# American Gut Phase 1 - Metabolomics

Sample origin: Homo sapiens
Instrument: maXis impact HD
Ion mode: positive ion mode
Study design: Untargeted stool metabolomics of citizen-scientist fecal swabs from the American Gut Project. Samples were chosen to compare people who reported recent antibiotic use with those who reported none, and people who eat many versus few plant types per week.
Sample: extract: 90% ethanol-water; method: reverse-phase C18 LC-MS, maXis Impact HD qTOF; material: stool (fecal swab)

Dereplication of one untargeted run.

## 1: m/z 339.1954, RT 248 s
119.087|20 121.065|100 [C8H9O+] 133.105|25 135.080|38 [C9H11O+] 147.081|36 [C10H11O+] 159.080|22 [C11H11O+] 161.095|25 171.079|19 173.097|25 [C12H13O+] 177.127|32 [C12H17O+] 185.095|17 [C13H13O+] 203.143|23 [C14H19O+] 225.125|20 265.159|36 [C19H21O+] 267.172|14 293.190|34 [C21H25O+] 311.202|36 339.194|98 [C22H27O3+ (precursor)]
Call: Composition C22H27O3+; not identified further.

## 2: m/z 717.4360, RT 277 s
253.195|3 255.174|2 267.175|2 271.206|2 285.185|6 [C19H25O2+] 295.206|12 [C21H27O+] 296.209|2 297.220|3 313.216|27 [C21H29O2+] 314.219|6 315.229|2 323.200|2 341.211|100 [C22H29O3+] 342.214|24 343.224|11 359.222|11 [C22H31O4+] 360.223|3 361.236|3
Call: Composition C44H61O8+; not identified further. Class: Steroids and steroid derivatives.

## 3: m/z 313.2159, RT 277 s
129.068|9 131.085|11 [C10H11+] 145.100|10 149.095|22 [C10H13O+] 157.100|9 [C12H13+] 159.117|17 [C12H15+] 171.118|11 185.134|10 189.127|9 [C13H17O+] 197.132|10 [C15H17+] 243.175|16 [C17H23O+] 253.195|28 [C19H25+] 255.174|14 [C18H23O+] 271.206|12 [C19H27O+] 277.189|9 295.206|65 [C21H27O+] 296.207|19 313.217|100 [C21H29O2+ (precursor)]
Call: Composition C21H29O2+; not identified further.
Candidates, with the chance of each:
dydrogesterone, CC(=O)C1CCC2C3C=CC4=CC(=O)CCC4(C)C3CCC12C as [M+H]+: 0.26
CC12CCC(O)CC1=CCC1C2CCC2(C)C1CC1CC(=O)OC12 as [M+H-H2O]+: 0.08
6beta-hydroxyprogesterone, CC(=O)C1CCC2C3CC(O)C4=CC(=O)CCC4(C)C3CCC12C as [M+H-H2O]+: 0.05
other: 0.61

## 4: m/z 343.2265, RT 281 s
119.085|13 [C9H11+] 133.101|10 [C10H13+] 145.101|13 [C11H13+] 159.116|13 [C12H15+] 173.132|19 [C13H17+] 187.148|10 [C14H19+] 227.179|13 [C17H23+] 240.232|37 255.210|13 [C19H27+] 257.190|10 [C18H25O+] 269.190|16 [C19H25O+] 279.211|21 [C21H27+] 297.221|100 [C21H29O+] 298.225|21 315.232|78 [C21H31O2+] 316.234|17 325.217|15 [C22H29O2+] 343.228|39 [C22H31O3+ (precursor)]
Call: Composition C22H31O3+; not identified further.

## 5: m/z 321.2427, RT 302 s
109.099|7 123.081|7 [C8H11O+] 123.119|23 124.120|9 135.115|15 137.095|10 [C9H13O+] 149.092|7 163.108|7 183.140|8 191.141|6 243.150|8 257.266|8 275.237|22 [C19H31O+] 303.232|100 [C20H31O2+] 304.226|11 305.240|6 319.304|19 321.244|17 [C20H33O3+ (precursor)]
Call: Composition C20H33O3+; not identified further.
Candidates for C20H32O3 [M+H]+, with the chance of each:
6-Oxocativic acid, CC1=CC(=O)C2C(C)(C)CCCC2(C)C1CCC(C)CC(=O)O: 0.14
CC1(C)CCCC2(C)C1CCC1(C)C3COC(=O)C3(O)CCC21: 0.08
other: 0.78

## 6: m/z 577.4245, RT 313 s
121.103|4 131.084|4 135.116|3 147.116|19 157.100|4 161.133|6 [C12H17+] 175.146|4 211.150|4 213.163|11 [C16H21+] 227.179|3 243.212|3 253.195|12 [C19H25+] 271.205|83 [C19H27O+] 272.210|12 289.217|100 [C19H29O2+] 290.221|18 307.227|3 577.432|4
Call: Composition C38H57O4+; not identified further.

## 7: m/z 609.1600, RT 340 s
149.020|7 163.040|59 164.041|11 193.050|31 [C10H9O4+] 207.065|100 [C11H11O4+] 237.075|68 [C12H13O5+] 238.080|10 373.091|10 [C19H17O8+] 385.092|16 [C20H17O8+] 399.106|47 [C21H19O8+] 400.111|13 429.118|56 [C22H21O9+] 430.124|19 547.120|8 577.129|13 591.146|18 592.154|7 607.307|8
Call: Ion C31H29O13+, likely [M+H]+ of C31H28O13; structure open.

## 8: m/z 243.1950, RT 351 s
81.070|18 [C6H9+] 83.085|12 [C6H11+] 93.070|3 95.086|43 [C7H11+] 97.098|3 105.072|3 109.101|57 [C8H13+] 110.104|4 123.117|9 [C9H15+] 124.122|3 133.104|5 147.117|5 [C11H15+] 165.164|34 [C12H21+] 183.133|6 183.174|100 [C12H23O+] 184.179|19 189.164|8 [C14H21+] 225.185|5 [C14H25O2+]
Call: Composition C14H27O3+; not identified further.
Candidates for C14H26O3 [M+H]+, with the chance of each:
[(Z)-12-hydroxydodec-9-enyl] acetate, CC(=O)OCCCCCCCCC=CCCO: 0.15
other: 0.85

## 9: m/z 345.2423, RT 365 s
119.087|4 133.101|5 [C10H13+] 145.103|5 147.116|6 [C11H15+] 159.116|4 173.133|6 [C13H17+] 174.137|3 185.135|4 199.152|4 241.194|5 253.200|9 281.227|48 [C21H29+] 282.230|10 299.236|41 [C21H31O+] 300.240|6 327.233|100 [C22H31O2+] 328.235|27 345.242|32 [C22H33O3+ (precursor)]
Call: Composition C22H33O3+; not identified further.

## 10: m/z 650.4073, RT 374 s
89.059|100 [C4H9O2+] 121.066|23 133.086|97 [C6H13O3+] 165.090|20 166.092|23 177.112|54 [C8H17O4+] 210.117|27 232.128|24 247.206|40 [C17H27O+] 254.144|20 276.155|18 291.232|57 [C19H31O2+] 311.202|23 333.217|19 407.201|20 451.228|26 647.375|18 650.411|42 [C30H61NNaO12+ (precursor)]
Call: Composition C30H61NNaO12+; not identified further. This ion alone may not settle the call.

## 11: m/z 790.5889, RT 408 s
85.102|3 [C6H13+] 87.044|3 [C4H7O2+] 89.060|25 [C4H9O2+] 99.117|3 [C7H15+] 113.133|2 [C8H17+] 117.091|4 [C6H13O2+] 127.147|2 133.086|27 [C6H13O3+] 135.100|2 177.112|11 [C8H17O4+] 183.211|4 [C13H27+] 221.139|4 [C10H21O5+] 227.236|2 271.261|4 315.285|2 773.568|7 774.567|3 790.588|100 [C39H84NO14+ (precursor)]
Call: Ion C39H84NO14+, likely [M+NH4]+ of C39H80O14; structure open.
Candidates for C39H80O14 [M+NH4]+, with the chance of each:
CCCCCCCCCCCCCOCCOCCOCCOCCOCCOCCOCCOCCOCCOCCOCCOCCOCCO: 0.37
CC(C)CCCCCCCCCCOCCOCCOCCOCCOCCOCCOCCOCCOCCOCCOCCOCCOCCO: 0.06
other: 0.57

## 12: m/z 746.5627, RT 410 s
85.102|4 [C6H13+] 89.060|26 [C4H9O2+] 117.092|2 [C6H13O2+] 127.148|2 [C9H19+] 131.072|2 133.086|29 [C6H13O3+] 141.164|1 [C10H21+] 177.112|10 [C8H17O4+] 178.117|2 183.211|3 [C13H27+] 221.135|2 227.239|2 271.262|3 [C17H35O2+] 315.290|1 [C19H39O3+] 685.515|2 729.533|10 730.538|4 746.563|100 [C37H80NO13+ (precursor)]
Call: Ion C37H80NO13+, likely [M+NH4]+ of C37H76O13; structure open.
Candidates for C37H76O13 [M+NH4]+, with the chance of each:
CCCCCCCCCCCCCOCCOCCOCCOCCOCCOCCOCCOCCOCCOCCOCCOCCO: 0.34
CC(C)CCCCCCCCCCOCCOCCOCCOCCOCCOCCOCCOCCOCCOCCOCCOCCO: 0.06
other: 0.60

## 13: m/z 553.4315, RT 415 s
85.101|17 [C6H13+] 89.060|87 [C4H9O2+] 113.134|10 117.091|12 [C6H13O2+] 133.086|85 [C6H13O3+] 134.087|8 177.111|55 178.119|7 183.207|10 221.138|24 [C10H21O5+] 227.236|10 255.232|19 [C16H31O2+] 271.264|21 [C17H35O2+] 315.290|22 [C19H39O3+] 316.293|9 371.229|33 551.262|10 553.432|100 [C29H61O9+ (precursor)]
Call: Ion C29H61O9+, likely [M+H]+ of C29H60O9; structure open.
Candidates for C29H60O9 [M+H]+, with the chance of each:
CCCCCCCCCCCCCOCCOCCOCCOCCOCCOCCOCCOCCO: 0.36
CC(C)CCCCCCCCCCOCCOCCOCCOCCOCCOCCOCCOCCO: 0.05
other: 0.59

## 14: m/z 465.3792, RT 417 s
85.102|12 [C6H13+] 89.060|100 127.147|14 133.086|83 177.111|57 183.210|8 [C13H27+] 207.029|9 221.140|14 223.067|8 225.042|8 239.153|8 255.234|13 271.264|12 283.175|56 [C12H27O7+] 299.060|13 315.288|22 [C19H39O3+] 421.353|15 [C23H49O6+] 465.378|87 [C25H53O7+ (precursor)]
Call: Ion C25H53O7+, likely [M+H]+ of C25H52O7; structure open.
Candidates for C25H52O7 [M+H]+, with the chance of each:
CCCCCCCCCCCCCOCCOCCOCCOCCOCCOCCO: 0.34
CC(C)CCCCCCCCCCOCCOCCOCCOCCOCCOCCO: 0.13
other: 0.53

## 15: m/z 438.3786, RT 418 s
85.101|6 [C6H13+] 89.060|27 119.089|7 127.146|3 133.086|22 135.119|3 151.094|4 163.149|6 177.110|6 205.196|5 221.137|3 239.149|33 [C10H23O6+] 247.170|4 421.352|100 [C23H49O6+] 422.356|14 423.359|4 436.348|7 438.383|8 [C23H52NO6+ (precursor)]
Call: Composition C23H52NO6+; not identified further. This ion alone may not settle the call.

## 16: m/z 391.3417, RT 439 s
83.085|5 [C6H11+] 85.102|9 [C6H13+] 86.103|6 87.045|6 89.059|70 99.115|5 107.071|21 [C4H11O3+] 113.130|5 133.085|56 141.167|6 152.097|5 177.112|23 195.123|100 [C8H19O5+] 196.126|10 197.232|6 285.282|7 330.316|5 391.341|100 [C22H47O5+ (precursor)]
Call: Ion C22H47O5+, likely [M+H]+ of C22H46O5; structure open.
Candidates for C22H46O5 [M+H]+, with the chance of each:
2-[2-[2-(2-tetradecoxyethoxy)ethoxy]ethoxy]ethanol, CCCCCCCCCCCCCCOCCOCCOCCOCCO: 0.48
other: 0.52

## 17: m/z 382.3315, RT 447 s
82.072|5 83.082|6 93.069|6 [C7H9+] 98.064|7 107.086|7 [C8H11+] 110.107|8 118.087|100 [C5H12NO2+] 121.099|14 135.117|10 [C10H15+] 165.166|5 175.149|6 183.122|5 186.097|5 265.199|5 302.742|9 326.790|6 336.325|13 [C22H42NO+] 380.320|7
Call: Ion C23H44NO3+, likely [M+H]+ of C23H43NO3; structure open.

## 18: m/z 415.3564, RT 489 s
85.102|3 95.087|2 109.103|3 123.081|3 149.095|4 [C10H13O+] 150.067|5 151.076|100 [C9H11O2+] 152.077|6 165.090|5 [C10H13O2+] 173.093|2 177.092|18 191.106|14 [C12H15O2+] 192.111|2 205.124|11 219.141|3 311.294|48 [C20H39O2+] 312.298|7 415.357|28 [C28H47O2+ (precursor)]
Call: Composition C28H47O2+; not identified further.
Candidates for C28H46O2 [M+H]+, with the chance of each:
CC(C)=CCCC(C)CCCC(C)CCCC1(C)CCc2cc(O)c(C)c(C)c2O1: 0.07
CC(C)=CCCC(C)CCCC(C)CCCC1(C)CCc2c(C)c(O)cc(C)c2O1: 0.07
other: 0.86

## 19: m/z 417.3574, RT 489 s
133.086|1 151.074|11 [C9H11O2+] 152.078|2 177.091|4 191.108|4 205.120|2 311.294|100 [C20H39O2+] 312.297|17 313.300|2 415.356|4
Call: Ion C24H49O5+, likely [M+H]+ of C24H48O5; structure open.
Candidates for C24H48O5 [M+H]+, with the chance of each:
2-[2-(2-hydroxyethoxy)ethoxy]ethyl octadecanoate, CCCCCCCCCCCCCCCCCC(=O)OCCOCCOCCO: 0.49
2-[2-(2-hydroxyethoxy)ethoxy]ethyl 16-methylheptadecanoate, CC(C)CCCCCCCCCCCCCCC(=O)OCCOCCOCCO: 0.04
other: 0.47

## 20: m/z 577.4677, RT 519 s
99.079|3 133.085|7 159.113|3 177.112|3 265.204|3 279.232|6 [C18H31O2+] 321.283|3 339.326|100 [C22H43O2+] 340.331|17 341.333|4 449.360|3 557.457|6 558.450|3 559.473|10 560.469|4 575.417|4 575.464|4 577.468|4 [C32H65O8+ (precursor)]
Call: Ion C32H65O8+, likely [M+H]+ of C32H64O8; structure open.
Candidates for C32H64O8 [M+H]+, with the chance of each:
CCCCCCCCCCCCCCCCCC(=O)OCCCCOCCOCCOCCOCCOCCO: 0.19
CCCCCCCCCCCCCCCCCCCC(=O)OCCOCCOCCOCCOCCOCCO (in silico): 0.13
CCCCCCCCC=CCCCCCCCCOCCOCCOCCOCCOCCOCCOCCO: 0.03
other: 0.65

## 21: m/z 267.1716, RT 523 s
98.984|100 [H4O4P+] 116.995|6 137.125|8 152.108|12 167.109|6 179.143|8 [C12H19O+] 181.101|9 183.138|6 191.180|5 226.248|8
Call: Ion C12H28O4P+, likely [M+H]+ of C12H27O4P; structure open.
Candidates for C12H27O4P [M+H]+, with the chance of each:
Tributyl phosphate, CCCCOP(=O)(OCCCC)OCCCC: 0.35
other: 0.65

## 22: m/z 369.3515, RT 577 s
81.071|7 [C6H9+] 95.086|9 [C7H11+] 109.102|7 [C8H13+] 121.101|5 [C9H13+] 123.116|9 135.117|11 [C10H15+] 147.116|26 [C11H15+] 149.132|6 [C11H17+] 161.133|18 [C12H17+] 175.149|9 203.176|4 215.179|7 [C16H23+] 229.197|4 243.210|6 247.241|4 257.225|4 259.244|4 369.352|100 [C27H45+ (precursor)]
Call: Composition C27H45+; not identified further.
